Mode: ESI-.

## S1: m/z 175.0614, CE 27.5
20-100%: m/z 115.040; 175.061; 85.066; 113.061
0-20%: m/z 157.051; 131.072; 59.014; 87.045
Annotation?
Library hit: 2-Isopropylmalic acid; C7H12O5; [M-H]-; CC(C)C(O)(CC(=O)O)C(=O)O.
Peaks: 175.061: C7H11O5- (precursor); 157.051: C7H9O4- (H2O lost); 131.072: C6H11O3- (CO2 lost); 115.040: C5H7O3- (*C(O)(C(=O)O)C(C)C); 113.061: C6H9O2- (CH2O3 lost); 85.066: C5H9O- (C2H2O4 lost); 59.014: C2H3O2- acetate or sugar cross-ring ion

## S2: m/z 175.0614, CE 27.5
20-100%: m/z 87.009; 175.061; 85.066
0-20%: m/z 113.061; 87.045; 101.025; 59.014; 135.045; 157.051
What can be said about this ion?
C7H11O5-; most likely C7H12O5 as [M-H]-. No structure assigned. (p = 0.99).
Peaks: 175.061: C7H11O5- (precursor); 113.061: C6H9O2- (CH2O3 lost); 101.025: C4H5O3- (C3H6O2 lost); 87.045: C4H7O2- (C3H4O3 lost); 87.009: C3H3O3- (C4H8O2 lost); 85.066: C5H9O- (C2H2O4 lost)
Chance of each structure for C7H12O5 [M-H]-: 3-ethyl-2-hydroxy-2-methylbutanedioic acid, CCC(C(=O)O)C(C)(O)C(=O)O (0.24); 4,5-dihydroxy-2-oxoheptanoic acid, CCC(O)C(O)CC(=O)C(=O)O (0.10); 2-hydroxy-2,3,3-trimethylbutanedioic acid, CC(C)(C(=O)O)C(C)(O)C(=O)O (0.07); 2-Isopropylmalic acid, CC(C)C(O)(CC(=O)O)C(=O)O (0.04); none of these (0.55)

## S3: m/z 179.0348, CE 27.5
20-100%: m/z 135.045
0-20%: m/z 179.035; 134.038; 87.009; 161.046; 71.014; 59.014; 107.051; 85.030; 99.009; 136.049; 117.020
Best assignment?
The ion is C9H7O4-. (p = 1.00).
Peaks: 179.035: C9H7O4- (precursor); 135.045: C8H7O2- (CO2 lost); 134.038: C8H6O2-•; 87.009: C3H3O3- (C6H4O lost)

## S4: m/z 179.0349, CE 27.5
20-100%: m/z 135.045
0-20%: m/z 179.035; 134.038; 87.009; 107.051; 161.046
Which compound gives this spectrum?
The ion is C9H7O4-. (p = 1.00).
Peaks: 179.035: C9H7O4- (precursor); 135.045: C8H7O2- (CO2 lost); 134.038: C8H6O2-•; 87.009: C3H3O3- (C6H4O lost)

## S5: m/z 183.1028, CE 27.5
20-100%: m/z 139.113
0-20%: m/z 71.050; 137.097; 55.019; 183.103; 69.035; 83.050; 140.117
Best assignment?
C10H15O3-; most likely C10H16O3 as [M-H]-. No structure assigned. (p = 0.95).
Peaks: 183.103: C10H15O3- (precursor); 139.113: C9H15O- (CO2 lost); 137.097: C9H13O- (CH2O2 lost); 71.050: C4H7O- (C6H8O2 lost)

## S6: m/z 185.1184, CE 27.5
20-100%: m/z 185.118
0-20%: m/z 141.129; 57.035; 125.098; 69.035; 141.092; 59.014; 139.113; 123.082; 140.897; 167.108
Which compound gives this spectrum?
The ion is C10H17O3-. (p = 1.00).
Peaks: 185.118: C10H17O3- (precursor); 167.108: C10H15O2- (H2O lost); 141.129: C9H17O- (CO2 lost); 141.092: C8H13O2- (C2H4O lost); 139.113: C9H15O- (CH2O2 lost); 125.098: C8H13O- (C2H4O2 lost); 123.082: C8H11O- (C2H6O2 lost); 69.035: C4H5O- (C6H12O2 lost); 59.014: C2H3O2- (C8H14O lost); 57.035: C3H5O- (C7H12O2 lost)

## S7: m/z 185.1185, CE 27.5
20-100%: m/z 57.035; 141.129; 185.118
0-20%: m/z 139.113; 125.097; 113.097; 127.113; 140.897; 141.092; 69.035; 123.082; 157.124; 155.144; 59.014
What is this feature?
The ion is C10H17O3-. (p = 0.99).
Peaks: 185.118: C10H17O3- (precursor); 141.129: C9H17O- (CO2 lost); 141.092: C8H13O2- (C2H4O lost); 139.113: C9H15O- (CH2O2 lost); 127.113: C8H15O- (C2H2O2 lost); 125.097: C8H13O- (C2H4O2 lost); 113.097: C7H13O- (C3H4O2 lost); 57.035: C3H5O- (C7H12O2 lost)

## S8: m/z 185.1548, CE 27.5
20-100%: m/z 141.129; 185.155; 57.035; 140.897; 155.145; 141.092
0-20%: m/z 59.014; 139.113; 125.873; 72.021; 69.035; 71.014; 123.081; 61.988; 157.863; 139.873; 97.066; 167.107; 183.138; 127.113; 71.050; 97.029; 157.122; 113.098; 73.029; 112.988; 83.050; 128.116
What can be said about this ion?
C11H21O2-; most likely C11H22O2 as [M-H]-. No structure assigned. (p = 1.00).
Peaks: 185.155: C11H21O2- (precursor); 155.145: C10H19O- (CH2O lost); 141.129: C9H17O- (C2H4O lost); 141.092: C8H13O2- (C3H8 lost); 139.113: C9H15O- (C2H6O lost); 123.081: C8H11O- (C3H10O lost); 97.066: C6H9O- (C5H12O lost); 71.014: C3H3O2- (C8H18 lost); 69.035: C4H5O- (C7H16O lost); 59.014: C2H3O2- (C9H18 lost); 57.035: C3H5O- (C8H16O lost)

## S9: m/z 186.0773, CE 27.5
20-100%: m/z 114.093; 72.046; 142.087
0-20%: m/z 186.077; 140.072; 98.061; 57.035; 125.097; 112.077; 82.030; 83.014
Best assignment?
The ion is C8H12NO4-. (p = 1.00).
Peaks: 186.077: C8H12NO4- (precursor); 142.087: C7H12NO2- (CO2 lost); 140.072: C7H10NO2- (CH2O2 lost); 114.093: C6H12NO- (C2O3 lost); 98.061: C5H8NO- (C3H4O3 lost); 72.046: C3H6NO- (C5H6O3 lost)

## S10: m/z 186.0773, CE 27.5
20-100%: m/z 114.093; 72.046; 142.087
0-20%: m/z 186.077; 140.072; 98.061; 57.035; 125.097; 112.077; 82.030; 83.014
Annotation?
The ion is C8H12NO4-. (p = 1.00).
Peaks: 186.077: C8H12NO4- (precursor); 142.087: C7H12NO2- (CO2 lost); 140.072: C7H10NO2- (CH2O2 lost); 114.093: C6H12NO- (C2O3 lost); 98.061: C5H8NO- (C3H4O3 lost); 72.046: C3H6NO- (C5H6O3 lost)

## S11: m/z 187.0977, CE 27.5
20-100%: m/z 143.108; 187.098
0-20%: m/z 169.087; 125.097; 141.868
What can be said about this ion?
C9H15O4-; most likely C9H16O4 as [M-H]-. No structure assigned. (p = 0.98).
Peaks: 187.098: C9H15O4- (precursor); 169.087: C9H13O3- (H2O lost); 143.108: C8H15O2- (CO2 lost); 125.097: C8H13O- (CH2O3 lost)

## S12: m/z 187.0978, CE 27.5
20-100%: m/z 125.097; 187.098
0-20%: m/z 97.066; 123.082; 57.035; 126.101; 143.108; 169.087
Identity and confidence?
Level 2: Azelaic acid | C9H16O4 | [M-H]- | O=C(O)CCCCCCCC(=O)O.
Peaks: 187.098: C9H15O4- (precursor); 169.087: C9H13O3- (H2O lost); 143.108: C8H15O2- (CO2 lost); 125.097: C8H13O- (CH2O3 lost); 123.082: C8H11O- (CH2O2 + H2O lost); 97.066: C6H9O- (C3H6O3 lost); 57.035: C3H5O- (C6H10O3 lost)

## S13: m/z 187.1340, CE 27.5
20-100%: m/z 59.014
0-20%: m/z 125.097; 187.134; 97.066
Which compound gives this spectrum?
The ion is C10H19O3-. (p = 1.00).
Peaks: 187.134: C10H19O3- (precursor); 125.097: C8H13O- (C2H6O2 lost); 59.014: C2H3O2- (C8H16O lost)

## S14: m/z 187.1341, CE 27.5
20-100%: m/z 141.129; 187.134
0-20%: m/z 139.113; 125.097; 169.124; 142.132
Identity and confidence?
The ion is C10H19O3-. (p = 1.00).
Peaks: 187.134: C10H19O3- (precursor); 141.129: C9H17O- (CH2O2 lost); 139.113: C9H15O- (CH4O2 lost)

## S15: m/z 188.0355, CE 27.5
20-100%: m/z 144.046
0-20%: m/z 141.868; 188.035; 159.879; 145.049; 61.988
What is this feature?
C10H6NO3-; most likely C10H7NO3 as [M-H]-. No structure assigned. (p = 0.99).
Peaks: 188.035: C10H6NO3- (precursor); 144.046: C9H6NO- (CO2 lost)
Chance of each structure for C10H7NO3 [M-H]-: Kynurenic acid, O=C(O)c1cc(=O)c2ccccc2[nH]1 (0.36); 4-oxo-1H-quinoline-3-carboxylic acid, O=C(O)c1cnc2ccccc2c1O (0.04); none of these (0.60)

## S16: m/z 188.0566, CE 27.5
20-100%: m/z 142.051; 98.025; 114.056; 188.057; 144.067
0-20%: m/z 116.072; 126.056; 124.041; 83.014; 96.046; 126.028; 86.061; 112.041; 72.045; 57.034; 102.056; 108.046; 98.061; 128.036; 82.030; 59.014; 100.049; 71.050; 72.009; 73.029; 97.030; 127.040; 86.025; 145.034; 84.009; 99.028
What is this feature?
The ion is C7H10NO5-. (p = 0.99).
Peaks: 188.057: C7H10NO5- (precursor); 144.067: C6H10NO3- (CO2 lost); 142.051: C6H8NO3- (CH2O2 lost); 126.056: C6H8NO2- (CH2O3 lost); 124.041: C6H6NO2- (CH2O2 + H2O lost); 116.072: C5H10NO2- (C2O3 lost); 114.056: C5H8NO2- (C2H2O3 lost); 112.041: C5H6NO2- (C2H4O3 lost); 102.056: C4H8NO2- (C3H2O3 lost); 98.025: C4H4NO2- (C3H6O3 lost); 96.046: C5H6NO- (C2H4O4 lost); 86.061: C4H8NO- (C3H2O4 lost); 83.014: C4H3O2- (C3H7NO3 lost); 72.045: C3H6NO- (C4H4O4 lost); 57.034: C3H5O- (C4H5NO4 lost)

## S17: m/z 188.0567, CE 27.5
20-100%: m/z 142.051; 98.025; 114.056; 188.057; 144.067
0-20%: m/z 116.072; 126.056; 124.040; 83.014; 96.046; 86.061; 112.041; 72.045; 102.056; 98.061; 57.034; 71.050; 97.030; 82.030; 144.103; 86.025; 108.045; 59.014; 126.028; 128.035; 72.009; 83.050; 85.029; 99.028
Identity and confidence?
The ion is C7H10NO5-. (p = 0.99).
Peaks: 188.057: C7H10NO5- (precursor); 144.067: C6H10NO3- (CO2 lost); 142.051: C6H8NO3- (CH2O2 lost); 126.056: C6H8NO2- (CH2O3 lost); 124.040: C6H6NO2- (CH2O2 + H2O lost); 116.072: C5H10NO2- (C2O3 lost); 114.056: C5H8NO2- (C2H2O3 lost); 112.041: C5H6NO2- (C2H4O3 lost); 102.056: C4H8NO2- (C3H2O3 lost); 98.025: C4H4NO2- (C3H6O3 lost); 96.046: C5H6NO- (C2H4O4 lost); 86.061: C4H8NO- (C3H2O4 lost); 83.014: C4H3O2- (C3H7NO3 lost); 72.045: C3H6NO- (C4H4O4 lost)

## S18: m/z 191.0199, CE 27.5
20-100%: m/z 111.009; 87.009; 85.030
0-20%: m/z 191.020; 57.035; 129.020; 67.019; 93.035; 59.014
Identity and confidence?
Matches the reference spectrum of Citric acid. Formula C6H8O7, ion [M-H]-, structure O=C(O)CC(O)(CC(=O)O)C(=O)O.
Peaks: 191.020: C6H7O7- (precursor); 129.020: C5H5O4- (CH2O3 lost); 111.009: C5H3O3- (CH4O4 lost); 87.009: C3H3O3- (C3H4O4 lost); 85.030: C4H5O2- (C2H2O5 lost); 57.035: C3H5O- (C3H2O6 lost)

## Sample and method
Source given for the study: Ilex latifolia
Instrument: Q Exactive
Study: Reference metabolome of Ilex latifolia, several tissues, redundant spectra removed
